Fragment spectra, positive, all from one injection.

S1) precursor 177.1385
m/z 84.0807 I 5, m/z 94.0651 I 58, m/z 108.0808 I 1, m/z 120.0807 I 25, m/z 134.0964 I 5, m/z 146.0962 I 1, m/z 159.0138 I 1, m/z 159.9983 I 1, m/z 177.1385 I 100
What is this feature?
Ion formula C11H17N2+; adduct and structure open. RT 1.5 min.
Assigned peaks: m/z 177.1385 precursor | m/z 134.0964 C9H12N+ loss of C2H5N | m/z 120.0807 C8H10N+ loss of C3H7N | m/z 94.0651 C6H8N+ loss of C5H9N | m/z 84.0807 C5H10N+ loss of C6H7N
Chance of each structure: 0.20 N-Methylnicotinium, CN1CCCC1c1ccc[n+](C)c1 as [M]+ | 0.06 Methylnicotine, Cc1ccc(C2CCCN2C)cn1 as [M+H]+ | 0.74 other

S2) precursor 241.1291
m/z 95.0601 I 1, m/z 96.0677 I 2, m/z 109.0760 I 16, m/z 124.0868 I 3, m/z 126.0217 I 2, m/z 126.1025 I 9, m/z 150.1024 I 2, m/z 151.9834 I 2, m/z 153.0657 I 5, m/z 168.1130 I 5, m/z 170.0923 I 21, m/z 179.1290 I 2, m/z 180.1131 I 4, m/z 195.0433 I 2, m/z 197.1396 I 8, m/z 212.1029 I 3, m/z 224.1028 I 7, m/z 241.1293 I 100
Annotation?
[M+H]+, C10H16N4O3, Cn1cncc1CC(N=C(O)CCN)C(=O)O, Anserine [level 2]. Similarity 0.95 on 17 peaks. RT 1.5 min.
Assigned peaks: m/z 241.1293 precursor | m/z 224.1028 C10H14N3O3+ loss of NH3 | m/z 212.1029 C9H14N3O3+ loss of CH3N | m/z 197.1396 C9H17N4O+ loss of CO2 | m/z 180.1131 C9H14N3O+ loss of CH3NO2 | m/z 179.1290 C9H15N4+ loss of CH2O3 | m/z 170.0923 C7H12N3O2+ loss of C3H5NO | m/z 168.1130 C8H14N3O+ loss of C2H3NO2 | m/z 153.0657 C7H9N2O2+ loss of C3H8N2O | m/z 150.1024 C8H12N3+ loss of C2H5NO3 | m/z 126.1025 C6H12N3+ | m/z 124.0868 C6H10N3+ | m/z 109.0760 C6H9N2+ | m/z 95.0601 C5H7N2+

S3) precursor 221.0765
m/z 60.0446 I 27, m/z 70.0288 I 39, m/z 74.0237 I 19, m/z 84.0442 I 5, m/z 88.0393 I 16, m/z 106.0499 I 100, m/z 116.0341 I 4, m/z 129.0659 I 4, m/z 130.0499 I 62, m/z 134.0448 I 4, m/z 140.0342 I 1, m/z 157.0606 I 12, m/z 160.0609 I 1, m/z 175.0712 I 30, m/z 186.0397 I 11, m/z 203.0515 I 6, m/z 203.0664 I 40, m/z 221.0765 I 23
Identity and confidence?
C7H13N2O6+; most likely C7H12N2O6 as [M+H]+. No structure assigned. RT 1.6 min.
Assigned peaks: m/z 221.0765 precursor | m/z 203.0664 C7H11N2O5+ loss of H2O | m/z 186.0397 C7H8NO5+ loss of H2O + NH3 | m/z 175.0712 C6H11N2O4+ loss of CH2O2 | m/z 157.0606 C6H9N2O3+ loss of CH2O2 + H2O | m/z 130.0499 C5H8NO3+ loss of C2H5NO3 | m/z 129.0659 C5H9N2O2+ loss of C2H4O4 | m/z 106.0499 C3H8NO3+ | m/z 88.0393 C3H6NO2+ | m/z 84.0442 C4H6NO+ | m/z 74.0237 C2H4NO2+ | m/z 70.0288 C3H4NO+ | m/z 60.0446 C2H6NO+
Chance of each structure for C7H12N2O6 [M+H]+: 0.37 beta-Aspartylserine, NC(CC(=O)NC(CO)C(=O)O)C(=O)O | 0.04 Asp-Ser, NC(CC(=O)O)C(=O)NC(CO)C(=O)O | 0.59 other

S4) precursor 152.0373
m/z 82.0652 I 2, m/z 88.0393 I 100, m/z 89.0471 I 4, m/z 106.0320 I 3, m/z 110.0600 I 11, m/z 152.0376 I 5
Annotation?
C4H10NO3S+; most likely C4H9NO3S as [M+H]+. No structure assigned. Class: Carboxylic acids and derivatives. RT 1.6 min.
Assigned peaks: m/z 152.0376 precursor | m/z 88.0393 C3H6NO2+ loss of CH4OS
Chance of each structure for C4H9NO3S [M+H]+: 0.49 S-Methyl-cysteine sulfoxide, C[S+]([O-])CC(N)C(=O)O | 0.51 other

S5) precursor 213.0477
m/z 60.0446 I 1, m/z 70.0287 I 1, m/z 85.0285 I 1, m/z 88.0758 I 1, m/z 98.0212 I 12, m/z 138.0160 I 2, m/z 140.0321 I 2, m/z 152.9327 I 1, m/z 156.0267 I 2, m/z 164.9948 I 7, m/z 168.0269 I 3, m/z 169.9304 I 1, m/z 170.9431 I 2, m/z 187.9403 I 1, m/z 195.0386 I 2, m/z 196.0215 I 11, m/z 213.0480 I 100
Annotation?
C6H10N2NaO5+; most likely C6H10N2O5 as [M+Na]+. No structure assigned. RT 1.6 min.
Assigned peaks: m/z 213.0480 precursor | m/z 196.0215 C6H7NNaO5+ loss of NH3 | m/z 168.0269 C5H7NNaO4+ loss of CH3NO | m/z 156.0267 C4H7NNaO4+ loss of C2H3NO | m/z 140.0321 C4H7NNaO3+ loss of C2H3NO2 | m/z 138.0160 C4H5NNaO3+ loss of C2H5NO2 | m/z 98.0212 C2H5NNaO2+ | m/z 88.0758 C4H10NO+ | m/z 85.0285 C4H5O2+ | m/z 70.0287 C3H4NO+ | m/z 60.0446 C2H6NO+
Chance of each structure for C6H10N2O5 [M+Na]+: 0.47 H-ASP(GLY-OH)-OH, NC(CC(=O)NCC(=O)O)C(=O)O | 0.04 NC(CC(=O)O)C(=O)NCC(=O)O | 0.49 other

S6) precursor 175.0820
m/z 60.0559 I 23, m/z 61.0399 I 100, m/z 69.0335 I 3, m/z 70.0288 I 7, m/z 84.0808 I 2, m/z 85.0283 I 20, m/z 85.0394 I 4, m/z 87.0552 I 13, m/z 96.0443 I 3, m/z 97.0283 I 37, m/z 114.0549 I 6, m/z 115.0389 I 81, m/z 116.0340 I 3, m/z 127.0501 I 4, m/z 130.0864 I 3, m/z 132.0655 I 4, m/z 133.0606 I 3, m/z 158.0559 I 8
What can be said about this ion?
Tentative composition C5H11N4O3+. Class: Carboxylic acids and derivatives. RT 1.6 min.
Assigned peaks: m/z 158.0559 C5H8N3O3+ loss of NH3 | m/z 87.0552 C3H7N2O+ loss of C2H4N2O2 | m/z 85.0394 C3H5N2O+ loss of C2H6N2O2 | m/z 70.0288 C3H4NO+
Chance of each structure for C5H10N4O3 [M+H]+: 0.05 N=C(N)NC(=O)CC(N)C(=O)O (in silico) | 0.05 N=C(N)NC(CC(N)=O)C(=O)O (in silico) | 0.90 other

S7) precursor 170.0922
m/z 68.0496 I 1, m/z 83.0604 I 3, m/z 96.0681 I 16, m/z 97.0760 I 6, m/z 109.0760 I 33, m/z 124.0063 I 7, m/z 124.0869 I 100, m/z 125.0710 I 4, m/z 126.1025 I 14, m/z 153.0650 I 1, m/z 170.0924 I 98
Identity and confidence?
Ion formula C7H12N3O2+; adduct and structure open. May be an in-source fragment. RT 1.6 min.
Assigned peaks: m/z 170.0924 precursor | m/z 126.1025 C6H12N3+ loss of CO2 | m/z 124.0869 C6H10N3+ loss of CH2O2 | m/z 109.0760 C6H9N2+ loss of CH3NO2 | m/z 97.0760 C5H9N2+ loss of C2H3NO2

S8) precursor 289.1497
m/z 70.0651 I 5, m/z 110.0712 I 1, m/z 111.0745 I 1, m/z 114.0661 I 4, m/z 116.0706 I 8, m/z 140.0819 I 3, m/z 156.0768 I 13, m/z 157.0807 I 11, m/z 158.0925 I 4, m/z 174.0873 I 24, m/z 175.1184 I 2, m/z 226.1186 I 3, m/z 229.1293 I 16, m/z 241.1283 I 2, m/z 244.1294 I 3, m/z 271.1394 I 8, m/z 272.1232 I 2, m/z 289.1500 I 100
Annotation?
C11H21N4O5+; most likely C11H20N4O5 as [M+H]+. No structure assigned. Class: Carboxylic acids and derivatives. RT 1.7 min.
Assigned peaks: m/z 289.1500 precursor | m/z 272.1232 C11H18N3O5+ loss of NH3 | m/z 271.1394 C11H19N4O4+ loss of H2O | m/z 244.1294 C10H18N3O4+ loss of CH3NO | m/z 229.1293 C9H17N4O3+ loss of C2H4O2 | m/z 226.1186 C10H16N3O3+ loss of CH5NO2 | m/z 175.1184 C6H15N4O2+ | m/z 174.0873 C6H12N3O3+ | m/z 158.0925 C6H12N3O2+ | m/z 156.0768 C6H10N3O2+ | m/z 140.0819 C6H10N3O+ | m/z 116.0706 C5H10NO2+ | m/z 114.0661 C4H8N3O+ | m/z 110.0712 C5H8N3+ | m/z 70.0651 C4H8N+
Chance of each structure for C11H20N4O5 [M+H]+: 0.49 NC(CCCN=C1NC(=O)C(CC(O)CO)N1)C(=O)O | 0.06 CC1(C(O)CO)NC(=NCCCC(N)C(=O)O)NC1=O | 0.45 other

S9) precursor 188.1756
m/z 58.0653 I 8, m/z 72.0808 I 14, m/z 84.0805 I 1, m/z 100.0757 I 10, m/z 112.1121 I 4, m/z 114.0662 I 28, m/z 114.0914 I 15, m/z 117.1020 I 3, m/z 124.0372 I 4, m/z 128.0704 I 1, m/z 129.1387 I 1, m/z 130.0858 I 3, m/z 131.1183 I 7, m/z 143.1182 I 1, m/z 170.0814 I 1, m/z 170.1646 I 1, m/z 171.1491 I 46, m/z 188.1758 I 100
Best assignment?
N8-Acetylspermidine, CC(=O)NCCCCNCCCN; C9H21N3O, [M+H]+. No standard was run. Class: Carboximidic acids and derivatives. RT 1.7 min.
Assigned peaks: m/z 188.1758 precursor | m/z 171.1491 C9H19N2O+ loss of NH3 | m/z 131.1183 C6H15N2O+ loss of C3H7N | m/z 117.1020 C5H13N2O+ loss of C4H9N | m/z 114.0914 C6H12NO+ loss of C3H10N2 | m/z 112.1121 C7H14N+ loss of C2H8N2O | m/z 100.0757 C5H10NO+ loss of C4H12N2 | m/z 72.0808 C4H10N+ | m/z 58.0653 C3H8N+
Chance of each structure for C9H21N3O [M+H]+: 0.93 N8-Acetylspermidine, CC(=O)NCCCCNCCCN | 0.07 other

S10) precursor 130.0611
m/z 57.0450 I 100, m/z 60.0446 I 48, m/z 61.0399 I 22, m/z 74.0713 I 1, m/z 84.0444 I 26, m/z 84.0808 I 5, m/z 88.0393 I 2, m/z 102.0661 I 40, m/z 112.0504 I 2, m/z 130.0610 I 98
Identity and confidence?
Ion formula C4H8N3O2+; adduct and structure open. May be an in-source fragment. RT 1.7 min.
Assigned peaks: m/z 130.0610 precursor | m/z 102.0661 C3H8N3O+ loss of CO | m/z 60.0446 C2H6NO+ loss of C2H2N2O | m/z 57.0450 C2H5N2+ loss of C2H3NO2

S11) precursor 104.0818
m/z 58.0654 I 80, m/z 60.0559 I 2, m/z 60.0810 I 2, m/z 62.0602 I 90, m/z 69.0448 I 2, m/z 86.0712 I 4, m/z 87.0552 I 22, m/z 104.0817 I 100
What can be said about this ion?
C3H10N3O+; most likely C3H9N3O as [M+H]+. No structure assigned. Class: Organonitrogen compounds. RT 1.7 min.
Assigned peaks: m/z 104.0817 precursor | m/z 87.0552 C3H7N2O+ loss of NH3 | m/z 62.0602 C2H8NO+ loss of CH2N2
Chance of each structure for C3H9N3O [M+H]+: 0.43 2-(2-hydroxyethyl)guanidine, NC(N)=NCCO | 0.57 other

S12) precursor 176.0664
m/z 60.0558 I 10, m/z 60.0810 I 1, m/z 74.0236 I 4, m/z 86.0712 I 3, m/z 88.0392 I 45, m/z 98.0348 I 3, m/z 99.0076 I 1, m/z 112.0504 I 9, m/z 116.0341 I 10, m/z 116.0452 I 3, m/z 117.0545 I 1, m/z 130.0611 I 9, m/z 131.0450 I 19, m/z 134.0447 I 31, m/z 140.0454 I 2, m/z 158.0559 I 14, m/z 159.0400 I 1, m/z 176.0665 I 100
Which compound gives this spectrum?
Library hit: Guanidinosuccinate; C5H9N3O4; [M+H]+; N=C(N)NC(CC(=O)O)C(=O)O. (Carboxylic acids and derivatives). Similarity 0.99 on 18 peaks. RT 1.7 min.
Assigned peaks: m/z 176.0665 precursor | m/z 159.0400 C5H7N2O4+ loss of NH3 | m/z 158.0559 C5H8N3O3+ loss of H2O | m/z 140.0454 C5H6N3O2+ loss of 2 H2O | m/z 134.0447 C4H8NO4+ loss of CH2N2 | m/z 131.0450 C4H7N2O3+ loss of CH3NO | m/z 130.0611 C4H8N3O2+ loss of CH2O2 | m/z 116.0452 C3H6N3O2+ loss of C2H4O2 | m/z 116.0341 C4H6NO3+ loss of CH4N2O | m/z 112.0504 C4H6N3O+ loss of CH2O2 + H2O | m/z 99.0076 C4H3O3+ loss of CH7N3O | m/z 98.0348 C3H4N3O+ loss of C2H6O3 | m/z 88.0392 C3H6NO2+ loss of C2H4N2O2 | m/z 86.0712 C3H8N3+ loss of C2H2O4 | m/z 74.0236 C2H4NO2+

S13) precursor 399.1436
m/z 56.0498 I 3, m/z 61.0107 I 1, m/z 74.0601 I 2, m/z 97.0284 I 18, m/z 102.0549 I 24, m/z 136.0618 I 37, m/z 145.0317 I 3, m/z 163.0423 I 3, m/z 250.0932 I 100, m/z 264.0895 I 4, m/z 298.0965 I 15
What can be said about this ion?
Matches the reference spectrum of S-adenosyl-L-methionine. Formula C15H23N6O5S, ion [M]+, structure C[S+](CCC(N)C(=O)O)CC1OC(n2cnc3c(N)ncnc32)C(O)C1O. Class: Nucleosides, nucleotides, and analogues > 5-deoxyribonucleosides. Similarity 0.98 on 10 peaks. RT 1.7 min.
Assigned peaks: m/z 298.0965 C11H16N5O3S+ | m/z 264.0895 C10H18NO5S+ | m/z 250.0932 C10H12N5O3+ | m/z 163.0423 C6H11O3S+ | m/z 145.0317 C6H9O2S+ | m/z 136.0618 C5H6N5+ protonated adenine | m/z 102.0549 C4H8NO2+ | m/z 97.0284 C5H5O2+ | m/z 74.0601 C3H8NO+ | m/z 56.0498 C3H6N+

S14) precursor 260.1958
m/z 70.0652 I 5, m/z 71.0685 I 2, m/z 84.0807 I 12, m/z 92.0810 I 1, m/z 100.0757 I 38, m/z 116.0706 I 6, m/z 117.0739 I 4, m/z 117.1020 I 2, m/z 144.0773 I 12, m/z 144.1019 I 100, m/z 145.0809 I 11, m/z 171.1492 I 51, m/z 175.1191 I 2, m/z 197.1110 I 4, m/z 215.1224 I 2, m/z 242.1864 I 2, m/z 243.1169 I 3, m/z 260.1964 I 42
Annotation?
C12H26N3O3+; most likely C12H25N3O3 as [M+H]+. No structure assigned. Class: Carboxylic acids and derivatives. RT 1.8 min.
Assigned peaks: m/z 260.1964 precursor | m/z 171.1492 C9H19N2O+ loss of C3H7NO2 | m/z 144.1019 C7H14NO2+ | m/z 144.0773 C5H10N3O2+ | m/z 116.0706 C5H10NO2+ | m/z 100.0757 C5H10NO+ | m/z 84.0807 C5H10N+ | m/z 70.0652 C4H8N+
Chance of each structure for C12H25N3O3 [M+H]+: 0.22 CC(=O)NCCCNCCCCNCCC(=O)O (in silico) | 0.78 other

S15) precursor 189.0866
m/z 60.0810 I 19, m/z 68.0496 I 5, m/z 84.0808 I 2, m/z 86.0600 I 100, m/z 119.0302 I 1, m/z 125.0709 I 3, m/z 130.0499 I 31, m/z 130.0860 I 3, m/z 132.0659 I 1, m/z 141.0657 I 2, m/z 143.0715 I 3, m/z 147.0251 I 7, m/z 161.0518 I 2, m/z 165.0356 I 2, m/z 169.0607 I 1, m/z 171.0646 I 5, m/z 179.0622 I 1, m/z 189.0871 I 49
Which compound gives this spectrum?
C7H13N2O4+; most likely C7H12N2O4 as [M+H]+. No structure assigned. Class: Carboxylic acids and derivatives. RT 1.8 min.
Assigned peaks: m/z 189.0871 precursor | m/z 130.0499 C5H8NO3+ loss of C2H5NO | m/z 86.0600 C4H8NO+ | m/z 68.0496 C4H6N+ | m/z 60.0810 C3H10N+
Chance of each structure for C7H12N2O4 [M+H]+: 0.10 O=C(O)CNC(=O)C1CC(O)CN1 | 0.90 other

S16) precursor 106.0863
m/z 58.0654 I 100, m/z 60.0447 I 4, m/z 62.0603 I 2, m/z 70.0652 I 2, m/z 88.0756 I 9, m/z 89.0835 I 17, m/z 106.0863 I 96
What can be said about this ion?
C4H12NO2+; most likely C4H11NO2 as [M+H]+. No structure assigned. RT 1.8 min.
Assigned peaks: m/z 106.0863 precursor | m/z 88.0756 C4H10NO+ loss of H2O | m/z 60.0447 C2H6NO+ loss of C2H6O | m/z 58.0654 C3H8N+ loss of CH4O2
Chance of each structure for C4H11NO2 [M+H]+: 0.49 2-hydroxy-N,N-dimethylethanamine oxide, C[N+](C)([O-])CCO | 0.51 other

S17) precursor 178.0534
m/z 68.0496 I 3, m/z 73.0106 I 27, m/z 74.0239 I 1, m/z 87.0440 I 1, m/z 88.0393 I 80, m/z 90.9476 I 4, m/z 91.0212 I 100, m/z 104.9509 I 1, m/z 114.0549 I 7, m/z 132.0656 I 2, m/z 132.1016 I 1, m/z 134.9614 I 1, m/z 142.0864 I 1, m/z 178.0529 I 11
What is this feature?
C6H12NO3S+; most likely C6H11NO3S as [M+H]+. No structure assigned. RT 1.8 min.
Assigned peaks: m/z 178.0529 precursor | m/z 114.0549 C5H8NO2+ loss of CH4OS | m/z 91.0212 C3H7OS+ loss of C3H5NO2 | m/z 88.0393 C3H6NO2+ loss of C3H6OS | m/z 73.0106 C3H5S+
Chance of each structure for C6H11NO3S [M+H]+: 0.47 S-(1-Propenyl)-cysteine sulfoxide, CC=C[S+]([O-])CC(N)C(=O)O | 0.11 5-methyl-1-oxo-1,4-thiazinane-2-carboxylic acid, CC1C[S+]([O-])C(C(=O)O)CN1 | 0.06 5-methyl-1-oxido-1,4-thiazinan-1-ium-3-carboxylic acid, CC1C[S+]([O-])CC(C(=O)O)N1 | 0.36 other

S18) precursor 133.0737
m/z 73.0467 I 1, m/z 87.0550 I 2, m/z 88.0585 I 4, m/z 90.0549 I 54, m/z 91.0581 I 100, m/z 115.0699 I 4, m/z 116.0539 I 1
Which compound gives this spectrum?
Unassigned. RT 1.8 min.

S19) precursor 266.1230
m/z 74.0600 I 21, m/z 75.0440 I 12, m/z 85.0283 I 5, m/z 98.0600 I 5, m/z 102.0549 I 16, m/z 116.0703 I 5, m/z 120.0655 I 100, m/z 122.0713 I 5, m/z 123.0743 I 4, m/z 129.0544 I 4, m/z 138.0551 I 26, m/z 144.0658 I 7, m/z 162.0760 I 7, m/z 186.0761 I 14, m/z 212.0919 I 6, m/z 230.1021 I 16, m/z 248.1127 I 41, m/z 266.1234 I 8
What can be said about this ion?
C10H20NO7+; most likely C10H19NO7 as [M+H]+. No structure assigned. RT 1.8 min.
Assigned peaks: m/z 266.1234 precursor | m/z 248.1127 C10H18NO6+ loss of H2O | m/z 230.1021 C10H16NO5+ loss of 2 H2O | m/z 212.0919 C10H14NO4+ loss of 3 H2O | m/z 186.0761 C8H12NO4+ loss of C2H8O3 | m/z 162.0760 C6H12NO4+ | m/z 144.0658 C6H10NO3+ | m/z 138.0551 C7H8NO2+ | m/z 120.0655 C4H10NO3+ | m/z 116.0703 C5H10NO2+ | m/z 102.0549 C4H8NO2+ | m/z 98.0600 C5H8NO+ | m/z 85.0283 C4H5O2+ | m/z 75.0440 C3H7O2+ | m/z 74.0600 C3H8NO+

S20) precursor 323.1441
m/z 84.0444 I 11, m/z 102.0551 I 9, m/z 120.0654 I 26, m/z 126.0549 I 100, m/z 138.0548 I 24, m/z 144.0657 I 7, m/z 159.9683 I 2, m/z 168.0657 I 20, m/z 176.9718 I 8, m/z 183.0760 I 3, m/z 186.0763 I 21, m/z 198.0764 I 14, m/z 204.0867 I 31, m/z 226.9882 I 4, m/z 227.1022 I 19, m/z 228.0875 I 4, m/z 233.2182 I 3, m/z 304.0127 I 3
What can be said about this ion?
C12H23N2O8+; most likely C12H22N2O8 as [M+H]+. No structure assigned. RT 1.8 min.
Assigned peaks: m/z 228.0875 C10H14NO5+ loss of C2H9NO3 | m/z 227.1022 C10H15N2O4+ loss of C2H8O4 | m/z 204.0867 C8H14NO5+ | m/z 198.0764 C9H12NO4+ | m/z 186.0763 C8H12NO4+ | m/z 168.0657 C8H10NO3+ | m/z 144.0657 C6H10NO3+ | m/z 138.0548 C7H8NO2+ | m/z 126.0549 C6H8NO2+ | m/z 120.0654 C4H10NO3+ | m/z 102.0551 C4H8NO2+ | m/z 84.0444 C4H6NO+
Chance of each structure for C12H22N2O8 [M+H]+: 0.12 3-O-(N-acetyl-glucosaminyl)-threonine, CC(=O)NC1C(OC(C)C(N)C(=O)O)OC(CO)C(O)C1O | 0.03 CC(=O)NC1C(O)OC(CO)C(O)C1OC(C)C(N)C(=O)O (in silico) | 0.85 other

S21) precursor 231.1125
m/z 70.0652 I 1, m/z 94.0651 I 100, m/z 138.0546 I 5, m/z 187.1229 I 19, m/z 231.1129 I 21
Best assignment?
Ion formula C13H15N2O2+; adduct and structure open. RT 1.8 min.
Assigned peaks: m/z 231.1129 precursor | m/z 187.1229 C12H15N2+ loss of CO2 | m/z 138.0546 C7H8NO2+ loss of C6H7N | m/z 94.0651 C6H8N+

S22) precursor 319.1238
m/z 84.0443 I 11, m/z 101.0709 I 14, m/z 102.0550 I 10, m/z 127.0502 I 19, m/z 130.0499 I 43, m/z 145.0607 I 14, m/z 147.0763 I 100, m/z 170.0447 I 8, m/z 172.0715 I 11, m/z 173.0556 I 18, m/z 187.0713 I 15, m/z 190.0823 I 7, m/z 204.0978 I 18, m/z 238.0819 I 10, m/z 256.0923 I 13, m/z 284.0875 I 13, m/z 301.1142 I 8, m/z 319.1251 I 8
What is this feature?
C11H19N4O7+; most likely C11H18N4O7 as [M+H]+. No structure assigned. RT 1.8 min.
Assigned peaks: m/z 319.1251 precursor | m/z 301.1142 C11H17N4O6+ loss of H2O | m/z 284.0875 C11H14N3O6+ loss of H2O + NH3 | m/z 256.0923 C10H14N3O5+ loss of CH5NO2 | m/z 238.0819 C10H12N3O4+ loss of CH7NO3 | m/z 204.0978 C7H14N3O4+ | m/z 190.0823 C6H12N3O4+ | m/z 187.0713 C7H11N2O4+ | m/z 173.0556 C6H9N2O4+ | m/z 172.0715 C6H10N3O3+ | m/z 170.0447 C7H8NO4+ | m/z 147.0763 C5H11N2O3+ | m/z 145.0607 C5H9N2O3+ | m/z 130.0499 C5H8NO3+ | m/z 127.0502 C5H7N2O2+ | m/z 102.0550 C4H8NO2+ | m/z 101.0709 C4H9N2O+ | m/z 84.0443 C4H6NO+

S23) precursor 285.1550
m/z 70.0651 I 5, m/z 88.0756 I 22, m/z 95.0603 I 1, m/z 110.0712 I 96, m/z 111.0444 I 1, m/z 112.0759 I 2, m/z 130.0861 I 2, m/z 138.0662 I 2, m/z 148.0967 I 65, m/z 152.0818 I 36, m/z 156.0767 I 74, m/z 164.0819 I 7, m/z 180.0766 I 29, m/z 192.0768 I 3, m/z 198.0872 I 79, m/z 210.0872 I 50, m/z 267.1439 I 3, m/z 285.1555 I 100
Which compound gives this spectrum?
C12H21N4O4+; most likely C12H20N4O4 as [M+H]+. No structure assigned. RT 1.9 min.
Assigned peaks: m/z 285.1555 precursor | m/z 210.0872 C9H12N3O3+ loss of C3H9NO | m/z 198.0872 C8H12N3O3+ loss of C4H9NO | m/z 180.0766 C8H10N3O2+ | m/z 164.0819 C8H10N3O+ | m/z 156.0767 C6H10N3O2+ | m/z 152.0818 C7H10N3O+ | m/z 148.0967 C6H14NO3+ | m/z 110.0712 C5H8N3+ | m/z 88.0756 C4H10NO+ | m/z 70.0651 C4H8N+

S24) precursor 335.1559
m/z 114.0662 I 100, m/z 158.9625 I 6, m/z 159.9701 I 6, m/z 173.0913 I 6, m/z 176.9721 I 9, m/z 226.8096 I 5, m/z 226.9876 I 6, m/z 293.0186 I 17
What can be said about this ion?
No annotation. RT 1.9 min.

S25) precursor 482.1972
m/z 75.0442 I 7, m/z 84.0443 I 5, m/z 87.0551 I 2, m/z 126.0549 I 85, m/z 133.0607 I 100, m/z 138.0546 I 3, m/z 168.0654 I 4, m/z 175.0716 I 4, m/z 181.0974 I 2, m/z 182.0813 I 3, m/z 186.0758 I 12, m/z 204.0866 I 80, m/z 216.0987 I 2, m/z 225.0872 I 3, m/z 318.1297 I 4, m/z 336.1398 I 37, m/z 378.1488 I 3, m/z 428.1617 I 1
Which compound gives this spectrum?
C18H32N3O12+; most likely C18H31N3O12 as [M+H]+. No structure assigned. RT 1.9 min.
Assigned peaks: m/z 336.1398 C12H22N3O8+ | m/z 318.1297 C12H20N3O7+ | m/z 204.0866 C8H14NO5+ | m/z 186.0758 C8H12NO4+ | m/z 168.0654 C8H10NO3+ | m/z 133.0607 C4H9N2O3+ | m/z 126.0549 C6H8NO2+ | m/z 84.0443 C4H6NO+ | m/z 75.0442 C3H7O2+
Chance of each structure for C18H31N3O12 [M+H]+: 0.33 CC(=O)NC1C(NC(=O)CC(N)C(=O)O)OC(COC2OC(C)C(O)C(O)C2O)C(O)C1O | 0.03 CC(=O)NC1C(O)C(O)C(CO)OC1N(C(CC(N)=O)C(=O)O)C1OC(C)C(O)C(O)C1O | 0.64 other

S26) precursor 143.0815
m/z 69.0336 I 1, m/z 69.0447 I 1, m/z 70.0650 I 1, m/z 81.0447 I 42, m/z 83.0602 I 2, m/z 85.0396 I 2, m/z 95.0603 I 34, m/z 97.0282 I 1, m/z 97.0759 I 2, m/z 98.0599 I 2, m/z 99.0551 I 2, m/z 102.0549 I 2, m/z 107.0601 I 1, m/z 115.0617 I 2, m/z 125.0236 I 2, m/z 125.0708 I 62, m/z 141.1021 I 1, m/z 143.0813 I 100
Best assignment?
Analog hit: Histidinol | NC(CO)Cc1cnc[nH]1 | [M+H]+ | delta +0.9840 | +O -HN. 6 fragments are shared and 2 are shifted. Likely C6H10N2O2, observed as [M+H]+. Probably NH replaced by O (such as amide to acid); the site is not known. Treat the relationship as a lead only. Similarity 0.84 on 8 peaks. RT 1.9 min.
Assigned peaks: m/z 143.0813 precursor | m/z 125.0708 C6H9N2O+ loss of H2O | m/z 107.0601 C6H7N2+ loss of 2 H2O | m/z 99.0551 C4H7N2O+ loss of C2H4O | m/z 98.0599 C5H8NO+ loss of CH3NO | m/z 97.0759 C5H9N2+ loss of CH2O2 | m/z 95.0603 C5H7N2+ loss of CH4O2 | m/z 83.0602 C4H7N2+ loss of C2H4O2 | m/z 81.0447 C4H5N2+ loss of C2H6O2 | m/z 69.0447 C3H5N2+ loss of C3H6O2 | m/z 69.0336 C4H5O+ loss of C2H6N2O

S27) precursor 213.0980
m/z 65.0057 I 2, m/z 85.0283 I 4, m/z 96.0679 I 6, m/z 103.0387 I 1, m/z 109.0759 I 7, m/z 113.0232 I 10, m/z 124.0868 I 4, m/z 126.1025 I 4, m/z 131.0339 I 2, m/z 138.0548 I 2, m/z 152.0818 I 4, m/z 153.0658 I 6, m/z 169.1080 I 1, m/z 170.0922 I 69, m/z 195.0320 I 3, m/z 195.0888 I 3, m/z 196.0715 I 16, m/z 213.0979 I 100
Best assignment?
C8H13N4O3+; most likely C8H12N4O3 as [M+H]+. No structure assigned. Class: Carboxylic acids and derivatives. RT 1.9 min.
Assigned peaks: m/z 213.0979 precursor | m/z 196.0715 C8H10N3O3+ loss of NH3 | m/z 170.0922 C7H12N3O2+ loss of HNCO | m/z 153.0658 C7H9N2O2+ loss of CH4N2O | m/z 152.0818 C7H10N3O+ loss of CH3NO2 | m/z 126.1025 C6H12N3+ loss of C2HNO3 | m/z 124.0868 C6H10N3+ loss of C2H3NO3 | m/z 113.0232 C5H5O3+ | m/z 109.0759 C6H9N2+ | m/z 85.0283 C4H5O2+

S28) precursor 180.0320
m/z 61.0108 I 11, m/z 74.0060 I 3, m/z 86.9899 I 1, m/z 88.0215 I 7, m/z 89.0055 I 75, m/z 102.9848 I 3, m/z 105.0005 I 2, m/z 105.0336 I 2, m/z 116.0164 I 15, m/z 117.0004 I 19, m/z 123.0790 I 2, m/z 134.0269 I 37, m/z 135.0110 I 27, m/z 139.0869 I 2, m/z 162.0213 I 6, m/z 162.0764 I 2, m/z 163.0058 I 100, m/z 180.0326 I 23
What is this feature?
C5H9NO4S, seen as [M+H]+. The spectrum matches S-carboxymethyl-l-cysteine, NC(CSCC(=O)O)C(=O)O (MSI level 2). (Organic acids and derivatives / Carboxylic acids and derivatives). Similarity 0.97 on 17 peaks. RT 1.9 min.
Assigned peaks: m/z 180.0326 precursor | m/z 163.0058 C5H7O4S+ loss of NH3 | m/z 162.0213 C5H8NO3S+ loss of H2O | m/z 135.0110 C4H7O3S+ loss of CH3NO | m/z 134.0269 C4H8NO2S+ loss of CH2O2 | m/z 117.0004 C4H5O2S+ loss of CH5NO2 | m/z 116.0164 C4H6NOS+ loss of CH2O2 + H2O | m/z 105.0005 C3H5O2S+ loss of C2H5NO2 | m/z 102.9848 C3H3O2S+ loss of C2H7NO2 | m/z 89.0055 C3H5OS+ loss of C2H5NO3 | m/z 88.0215 C3H6NS+ loss of C2H4O4 | m/z 86.9899 C3H3OS+ loss of C2H7NO3 | m/z 74.0060 C2H4NS+ | m/z 61.0108 C2H5S+

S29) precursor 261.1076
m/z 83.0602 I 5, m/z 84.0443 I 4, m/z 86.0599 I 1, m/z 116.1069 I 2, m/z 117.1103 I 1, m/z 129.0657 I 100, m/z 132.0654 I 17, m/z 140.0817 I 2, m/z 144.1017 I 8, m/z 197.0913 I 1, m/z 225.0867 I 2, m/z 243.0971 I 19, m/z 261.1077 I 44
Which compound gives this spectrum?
C10H17N2O6+; most likely C10H16N2O6 as [M+H]+. No structure assigned. Class: Carboxylic acids and derivatives. RT 2.0 min.
Assigned peaks: m/z 261.1077 precursor | m/z 243.0971 C10H15N2O5+ loss of H2O | m/z 144.1017 C7H14NO2+ | m/z 132.0654 C5H10NO3+ | m/z 129.0657 C5H9N2O2+ | m/z 84.0443 C4H6NO+ | m/z 83.0602 C4H7N2+

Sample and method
Source: Homo sapiens
Method: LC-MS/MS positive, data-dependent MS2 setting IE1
Treatment: smokers
Material: urine
Project: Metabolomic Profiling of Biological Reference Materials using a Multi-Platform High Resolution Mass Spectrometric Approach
